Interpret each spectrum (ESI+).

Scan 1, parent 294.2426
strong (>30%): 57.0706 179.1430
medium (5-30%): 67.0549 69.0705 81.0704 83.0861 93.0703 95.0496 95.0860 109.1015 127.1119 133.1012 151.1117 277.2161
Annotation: The ion is C18H32NO2+. RT = 9.3 min.
Peak formulas, by exact mass: 57.0706 C4H9+; 67.0549 C5H7+; 69.0705 C5H9+; 81.0704 C6H9+; 83.0861 C6H11+; 93.0703 C7H9+; 95.0496 C6H7O+; 95.0860 C7H11+; 109.1015 C8H13+; 127.1119 C8H15O+; 133.1012 C10H13+; 151.1117 C10H15O+; 179.1430 C12H19O+

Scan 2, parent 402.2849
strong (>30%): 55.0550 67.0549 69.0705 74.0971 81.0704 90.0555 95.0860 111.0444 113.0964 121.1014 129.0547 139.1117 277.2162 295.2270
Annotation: The ion is C21H40NO6+. RT = 9.3 min.
Peak formulas, by exact mass: 55.0550 C4H7+; 67.0549 C5H7+; 69.0705 C5H9+; 74.0971 C4H12N+; 81.0704 C6H9+; 90.0555 C3H8NO2+; 95.0860 C7H11+; 111.0444 C6H7O2+; 113.0964 C7H13O+; 121.1014 C9H13+; 129.0547 C6H9O3+; 139.1117 C9H15O+; 277.2162 C18H29O2+; 295.2270 C18H31O3+

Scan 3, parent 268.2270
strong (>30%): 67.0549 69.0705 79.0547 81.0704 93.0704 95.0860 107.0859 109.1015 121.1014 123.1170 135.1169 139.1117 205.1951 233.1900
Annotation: The ion is C16H30NO2+. RT = 9.3 min.
Peak formulas, by exact mass: 67.0549 C5H7+; 69.0705 C5H9+; 79.0547 C6H7+; 81.0704 C6H9+; 93.0704 C7H9+; 95.0860 C7H11+; 107.0859 C8H11+; 109.1015 C8H13+; 121.1014 C9H13+; 123.1170 C9H15+; 135.1169 C10H15+; 139.1117 C9H15O+; 205.1951 C15H25+; 233.1900 C16H25O+

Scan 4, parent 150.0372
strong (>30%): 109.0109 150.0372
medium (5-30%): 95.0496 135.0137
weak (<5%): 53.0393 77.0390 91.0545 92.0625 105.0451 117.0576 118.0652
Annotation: The ion is C8H8NS+. RT = 9.4 min.
Peak formulas, by exact mass: 53.0393 C4H5+; 109.0109 C6H5S+; 135.0137 C7H5NS+•; 150.0372 precursor

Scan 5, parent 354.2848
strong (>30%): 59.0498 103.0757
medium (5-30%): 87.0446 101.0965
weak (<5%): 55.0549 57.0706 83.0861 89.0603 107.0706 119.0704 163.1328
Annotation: Ion C17H40NO6+, likely [M+NH4]+ of C17H36O6; structure open. Class: Organooxygen compounds. RT = 9.4 min.
Chance of each structure for C17H36O6 [M+NH4]+: CCCCOCCOCCOCOCCOCCOCCCC 0.42; none of these 0.58
Peak formulas, by exact mass: 57.0706 C4H9+; 59.0498 C3H7O+; 87.0446 C4H7O2+; 101.0965 C6H13O+; 103.0757 C5H11O2+; 119.0704 C5H11O3+

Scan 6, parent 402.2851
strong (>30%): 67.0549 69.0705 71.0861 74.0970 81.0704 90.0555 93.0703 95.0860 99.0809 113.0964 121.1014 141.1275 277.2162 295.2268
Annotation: The ion is C21H40NO6+. RT = 9.4 min.
Peak formulas, by exact mass: 67.0549 C5H7+; 69.0705 C5H9+; 71.0861 C5H11+; 74.0970 C4H12N+; 81.0704 C6H9+; 90.0555 C3H8NO2+; 93.0703 C7H9+; 95.0860 C7H11+; 99.0809 C6H11O+; 113.0964 C7H13O+; 121.1014 C9H13+; 141.1275 C9H17O+; 277.2162 C18H29O2+; 295.2268 C18H31O3+

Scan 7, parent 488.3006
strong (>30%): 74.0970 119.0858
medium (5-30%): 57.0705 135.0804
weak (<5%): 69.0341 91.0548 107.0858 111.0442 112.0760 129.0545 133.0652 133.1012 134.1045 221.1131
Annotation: The ion is best explained as C28H42NO6+. RT = 9.4 min.
Peak formulas, by exact mass: 57.0705 C4H9+; 119.0858 C9H11+; 135.0804 C9H11O+

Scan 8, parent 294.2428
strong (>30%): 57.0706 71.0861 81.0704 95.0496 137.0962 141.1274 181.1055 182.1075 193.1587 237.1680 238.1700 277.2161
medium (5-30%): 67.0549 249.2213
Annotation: The ion is C18H32NO2+. RT = 9.4 min.
Peak formulas, by exact mass: 57.0706 C4H9+; 67.0549 C5H7+; 71.0861 C5H11+; 81.0704 C6H9+; 95.0496 C6H7O+; 137.0962 C9H13O+; 141.1274 C9H17O+; 193.1587 C13H21O+; 249.2213 C17H29O+; 277.2161 C18H29O2+

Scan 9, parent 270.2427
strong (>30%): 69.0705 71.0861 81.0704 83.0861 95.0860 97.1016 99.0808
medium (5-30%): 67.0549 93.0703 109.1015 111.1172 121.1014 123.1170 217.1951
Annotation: The ion is C16H32NO2+. RT = 9.5 min.
Peak formulas, by exact mass: 67.0549 C5H7+; 69.0705 C5H9+; 71.0861 C5H11+; 81.0704 C6H9+; 83.0861 C6H11+; 93.0703 C7H9+; 95.0860 C7H11+; 97.1016 C7H13+; 99.0808 C6H11O+; 109.1015 C8H13+; 111.1172 C8H15+; 121.1014 C9H13+; 123.1170 C9H15+; 217.1951 C16H25+

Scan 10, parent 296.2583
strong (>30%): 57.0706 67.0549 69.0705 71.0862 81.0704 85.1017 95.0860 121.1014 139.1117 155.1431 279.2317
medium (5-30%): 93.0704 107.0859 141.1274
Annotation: The ion is C18H34NO2+. RT = 9.5 min.
Peak formulas, by exact mass: 57.0706 C4H9+; 67.0549 C5H7+; 69.0705 C5H9+; 71.0862 C5H11+; 81.0704 C6H9+; 85.1017 C6H13+; 93.0704 C7H9+; 95.0860 C7H11+; 107.0859 C8H11+; 121.1014 C9H13+; 139.1117 C9H15O+; 141.1274 C9H17O+; 155.1431 C10H19O+

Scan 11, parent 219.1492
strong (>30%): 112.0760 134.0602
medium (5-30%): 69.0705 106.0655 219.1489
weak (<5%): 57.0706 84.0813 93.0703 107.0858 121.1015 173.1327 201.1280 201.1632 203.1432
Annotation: Ion C13H19N2O+, likely [M+H]+ of C13H18N2O; structure open. RT = 9.5 min.
Chance of each structure for C13H18N2O [M+H]+: N-methyl-N-phenylpiperidine-1-carboxamide, CN(C(=O)N1CCCCC1)c1ccccc1 0.16; none of these 0.84
Peak formulas, by exact mass: 69.0705 C5H9+; 106.0655 C7H8N+; 112.0760 C6H10NO+; 134.0602 C8H8NO+; 219.1489 precursor

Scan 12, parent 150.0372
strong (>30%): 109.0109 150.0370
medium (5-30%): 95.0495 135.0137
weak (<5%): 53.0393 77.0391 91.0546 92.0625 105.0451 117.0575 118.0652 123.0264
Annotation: The ion is C8H8NS+. May be an in-source fragment. RT = 9.5 min.
Peak formulas, by exact mass: 53.0393 C4H5+; 109.0109 C6H5S+; 135.0137 C7H5NS+•; 150.0370 precursor

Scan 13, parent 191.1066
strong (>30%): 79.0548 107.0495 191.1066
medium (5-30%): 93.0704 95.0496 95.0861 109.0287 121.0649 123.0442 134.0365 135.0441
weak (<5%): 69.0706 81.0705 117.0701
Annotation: The ion is C12H15O2+. RT = 9.5 min.
Peak formulas, by exact mass: 69.0706 C5H9+; 79.0548 C6H7+; 81.0705 C6H9+; 93.0704 C7H9+; 95.0496 C6H7O+; 95.0861 C7H11+; 107.0495 C7H7O+; 109.0287 C6H5O2+; 117.0701 C9H9+; 121.0649 C8H9O+; 123.0442 C7H7O2+; 134.0365 C8H6O2+•; 135.0441 C8H7O2+; 191.1066 precursor

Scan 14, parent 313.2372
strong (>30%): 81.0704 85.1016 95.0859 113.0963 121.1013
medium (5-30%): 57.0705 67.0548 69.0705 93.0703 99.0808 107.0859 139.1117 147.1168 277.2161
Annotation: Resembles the [M+H-H2O]+ spectrum of FA 18:1;O2 (m/z 297.2424); the precursor differs by +O. That gives C18H33O4+. Most simply an extra oxygen (hydroxylated or oxidized form), position undetermined. Treat the relationship as a lead only. RT = 9.6 min.
Peak formulas, by exact mass: 57.0705 C4H9+; 67.0548 C5H7+; 69.0705 C5H9+; 81.0704 C6H9+; 85.1016 C6H13+; 93.0703 C7H9+; 95.0859 C7H11+; 99.0808 C6H11O+; 107.0859 C8H11+; 113.0963 C7H13O+; 121.1013 C9H13+; 139.1117 C9H15O+; 147.1168 C11H15+; 277.2161 C18H29O2+

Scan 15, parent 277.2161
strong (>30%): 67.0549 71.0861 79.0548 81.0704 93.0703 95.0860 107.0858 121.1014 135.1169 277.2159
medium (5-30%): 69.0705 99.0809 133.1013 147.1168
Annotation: The ion is C18H29O2+. RT = 9.6 min.
Peak formulas, by exact mass: 67.0549 C5H7+; 69.0705 C5H9+; 71.0861 C5H11+; 79.0548 C6H7+; 81.0704 C6H9+; 93.0703 C7H9+; 95.0860 C7H11+; 99.0809 C6H11O+; 107.0858 C8H11+; 121.1014 C9H13+; 133.1013 C10H13+; 135.1169 C10H15+; 147.1168 C11H15+; 277.2159 precursor

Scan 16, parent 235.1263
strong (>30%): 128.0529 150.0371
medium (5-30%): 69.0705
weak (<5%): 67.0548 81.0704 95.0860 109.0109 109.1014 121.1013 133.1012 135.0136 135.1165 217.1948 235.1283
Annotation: Ion C13H19N2S+, likely [M+H]+ of C13H18N2S; structure open. RT = 9.6 min.
Chance of each structure for C13H18N2S [M+H]+: CN(C(=S)N1CCCCC1)c1ccccc1 (in silico) 0.17; 2-(1-methyl-4-pyridinylidene)-1-piperidin-1-ylethanethione, CN1C=CC(=CC(=S)N2CCCCC2)C=C1 0.04; none of these 0.79
Peak formulas, by exact mass: 69.0705 C5H9+; 128.0529 C6H10NS+; 150.0371 C8H8NS+; 235.1283 precursor

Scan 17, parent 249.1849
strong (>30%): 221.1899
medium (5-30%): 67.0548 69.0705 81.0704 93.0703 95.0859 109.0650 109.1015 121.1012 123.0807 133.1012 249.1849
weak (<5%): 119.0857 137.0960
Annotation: The ion is C16H25O2+. RT = 9.6 min.
Peak formulas, by exact mass: 67.0548 C5H7+; 69.0705 C5H9+; 81.0704 C6H9+; 93.0703 C7H9+; 95.0859 C7H11+; 109.0650 C7H9O+; 109.1015 C8H13+; 119.0857 C9H11+; 121.1012 C9H13+; 123.0807 C8H11O+; 133.1012 C10H13+; 137.0960 C9H13O+; 221.1899 C15H25O+; 249.1849 precursor

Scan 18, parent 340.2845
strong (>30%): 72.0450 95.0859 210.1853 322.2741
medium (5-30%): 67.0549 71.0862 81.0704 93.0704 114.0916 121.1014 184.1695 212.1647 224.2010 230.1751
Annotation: The ion is C20H38NO3+. RT = 9.6 min.
Peak formulas, by exact mass: 67.0549 C5H7+; 71.0862 C5H11+; 72.0450 C3H6NO+; 81.0704 C6H9+; 93.0704 C7H9+; 95.0859 C7H11+; 114.0916 C6H12NO+; 121.1014 C9H13+; 184.1695 C11H22NO+; 210.1853 C13H24NO+; 212.1647 C12H22NO2+; 224.2010 C14H26NO+; 230.1751 C12H24NO3+; 322.2741 C20H36NO2+

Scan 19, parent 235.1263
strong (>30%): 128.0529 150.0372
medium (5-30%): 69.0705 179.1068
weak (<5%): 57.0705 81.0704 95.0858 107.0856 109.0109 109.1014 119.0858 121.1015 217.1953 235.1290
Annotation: Ion C13H19N2S+, likely [M+H]+ of C13H18N2S; structure open. RT = 9.7 min.
Chance of each structure for C13H18N2S [M+H]+: CN(C(=S)N1CCCCC1)c1ccccc1 (in silico) 0.17; 2-(1-methyl-4-pyridinylidene)-1-piperidin-1-ylethanethione, CN1C=CC(=CC(=S)N2CCCCC2)C=C1 0.04; none of these 0.79
Peak formulas, by exact mass: 69.0705 C5H9+; 119.0858 C9H11+; 128.0529 C6H10NS+; 150.0372 C8H8NS+; 235.1290 precursor

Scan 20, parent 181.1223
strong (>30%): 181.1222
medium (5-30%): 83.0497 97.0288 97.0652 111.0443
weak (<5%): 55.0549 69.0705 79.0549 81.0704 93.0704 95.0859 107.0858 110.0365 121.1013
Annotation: Ion C11H17O2+, likely [M+H]+ of C11H16O2; structure open. RT = 9.7 min.
Peak formulas, by exact mass: 55.0549 C4H7+; 69.0705 C5H9+; 79.0549 C6H7+; 81.0704 C6H9+; 83.0497 C5H7O+; 93.0704 C7H9+; 95.0859 C7H11+; 97.0288 C5H5O2+; 97.0652 C6H9O+; 107.0858 C8H11+; 110.0365 C6H6O2+•; 111.0443 C6H7O2+; 121.1013 C9H13+; 181.1222 precursor

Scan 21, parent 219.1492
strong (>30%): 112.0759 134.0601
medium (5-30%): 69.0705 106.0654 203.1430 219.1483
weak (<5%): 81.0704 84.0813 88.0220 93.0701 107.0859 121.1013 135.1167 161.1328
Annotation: Ion C13H19N2O+, likely [M+H]+ of C13H18N2O; structure open. RT = 9.7 min.
Chance of each structure for C13H18N2O [M+H]+: N-methyl-N-phenylpiperidine-1-carboxamide, CN(C(=O)N1CCCCC1)c1ccccc1 0.16; none of these 0.84
Peak formulas, by exact mass: 69.0705 C5H9+; 106.0654 C7H8N+; 112.0759 C6H10NO+; 134.0601 C8H8NO+; 219.1483 precursor

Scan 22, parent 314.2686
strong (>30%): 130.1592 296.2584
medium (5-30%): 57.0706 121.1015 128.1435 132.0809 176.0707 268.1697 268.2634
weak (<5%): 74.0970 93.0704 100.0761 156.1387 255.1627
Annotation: Ion C18H36NO3+, likely [M+H]+ of C18H35NO3; structure open. Class: Fatty Acyls. RT = 9.7 min.
Chance of each structure for C18H35NO3 [M+H]+: CCCCN(CCCC)C(=O)CCCCCCCCC(=O)O (in silico) 0.16; 10-(octylamino)-10-oxodecanoic acid, CCCCCCCCNC(=O)CCCCCCCCC(=O)O 0.11; none of these 0.73
Peak formulas, by exact mass: 57.0706 C4H9+; 121.1015 C9H13+; 128.1435 C8H18N+; 130.1592 C8H20N+; 132.0809 C9H10N+; 268.2634 C17H34NO+; 296.2584 C18H34NO2+

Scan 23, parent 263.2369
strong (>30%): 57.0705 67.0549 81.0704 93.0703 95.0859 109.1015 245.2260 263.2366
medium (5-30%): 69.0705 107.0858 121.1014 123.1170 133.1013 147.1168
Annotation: The ion is C18H31O+. Class: Fatty Acyls. RT = 9.7 min.
Peak formulas, by exact mass: 57.0705 C4H9+; 67.0549 C5H7+; 69.0705 C5H9+; 81.0704 C6H9+; 93.0703 C7H9+; 95.0859 C7H11+; 107.0858 C8H11+; 109.1015 C8H13+; 121.1014 C9H13+; 123.1170 C9H15+; 133.1013 C10H13+; 147.1168 C11H15+; 263.2366 precursor

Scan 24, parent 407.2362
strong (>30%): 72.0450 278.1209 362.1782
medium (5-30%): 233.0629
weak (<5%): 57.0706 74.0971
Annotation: Unassigned. RT = 9.7 min

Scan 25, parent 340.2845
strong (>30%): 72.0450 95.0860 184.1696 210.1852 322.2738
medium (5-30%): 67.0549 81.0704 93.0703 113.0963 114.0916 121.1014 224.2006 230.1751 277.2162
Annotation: The ion is C20H38NO3+. RT = 9.7 min.
Peak formulas, by exact mass: 67.0549 C5H7+; 72.0450 C3H6NO+; 81.0704 C6H9+; 93.0703 C7H9+; 95.0860 C7H11+; 113.0963 C7H13O+; 114.0916 C6H12NO+; 121.1014 C9H13+; 184.1696 C11H22NO+; 210.1852 C13H24NO+; 224.2006 C14H26NO+; 230.1751 C12H24NO3+; 277.2162 C18H29O2+

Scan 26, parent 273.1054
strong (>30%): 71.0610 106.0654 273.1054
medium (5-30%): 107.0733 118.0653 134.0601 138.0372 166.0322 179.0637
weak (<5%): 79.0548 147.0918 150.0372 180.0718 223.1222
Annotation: Ion C15H17N2OS+, likely [M+H]+ of C15H16N2OS; structure open. RT = 9.8 min.
Peak formulas, by exact mass: 71.0610 C3H7N2+; 79.0548 C6H7+; 106.0654 C7H8N+; 107.0733 C7H9N+•; 118.0653 C8H8N+; 134.0601 C8H8NO+; 138.0372 C7H8NS+; 147.0918 C9H11N2+; 150.0372 C8H8NS+; 166.0322 C8H8NOS+; 179.0637 C9H11N2S+; 273.1054 precursor

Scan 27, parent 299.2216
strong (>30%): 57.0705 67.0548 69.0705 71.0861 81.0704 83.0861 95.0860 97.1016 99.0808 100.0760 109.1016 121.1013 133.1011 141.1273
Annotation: The ion is C17H31O4+. This ion alone may not settle the call. RT = 9.8 min.
Peak formulas, by exact mass: 57.0705 C4H9+; 67.0548 C5H7+; 69.0705 C5H9+; 71.0861 C5H11+; 81.0704 C6H9+; 83.0861 C6H11+; 95.0860 C7H11+; 97.1016 C7H13+; 99.0808 C6H11O+; 109.1016 C8H13+; 121.1013 C9H13+; 133.1011 C10H13+; 141.1273 C9H17O+

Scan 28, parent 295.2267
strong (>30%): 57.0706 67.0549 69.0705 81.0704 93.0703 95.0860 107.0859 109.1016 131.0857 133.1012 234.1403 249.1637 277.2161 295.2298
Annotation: Level 3: C18H30O3 | [M+H]+ | FA 18:3;O or isomer. Compound class: fatty acid. RT = 9.9 min.
Peak formulas, by exact mass: 57.0706 C4H9+; 67.0549 C5H7+; 69.0705 C5H9+; 81.0704 C6H9+; 93.0703 C7H9+; 95.0860 C7H11+; 107.0859 C8H11+; 109.1016 C8H13+; 131.0857 C10H11+; 133.1012 C10H13+; 277.2161 C18H29O2+; 295.2298 precursor

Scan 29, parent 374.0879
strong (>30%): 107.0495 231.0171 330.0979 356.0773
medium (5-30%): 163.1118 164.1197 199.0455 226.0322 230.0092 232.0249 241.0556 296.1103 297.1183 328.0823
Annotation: Best formula C18H15NO8 as [M+H]+; not identified further. RT = 9.9 min.
Peak formulas, by exact mass: 107.0495 C7H7O+; 232.0249 C11H6NO5+; 328.0823 C17H14NO6+; 330.0979 C17H16NO6+; 356.0773 C18H14NO7+

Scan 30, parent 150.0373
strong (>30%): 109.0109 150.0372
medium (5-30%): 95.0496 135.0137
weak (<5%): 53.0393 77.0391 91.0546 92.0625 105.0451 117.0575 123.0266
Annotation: The ion is C8H8NS+. RT = 9.9 min.
Peak formulas, by exact mass: 53.0393 C4H5+; 109.0109 C6H5S+; 135.0137 C7H5NS+•; 150.0372 precursor

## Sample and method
Mass spectrometer: Q Exactive HF
Preparation in this study: Culture supernatant extracted by solid phase extraction (PPL); untargeted LC-MS/MS on Q Exactive HF.
Extract: solid phase extraction (PPL)
Material: culture supernatant
Study: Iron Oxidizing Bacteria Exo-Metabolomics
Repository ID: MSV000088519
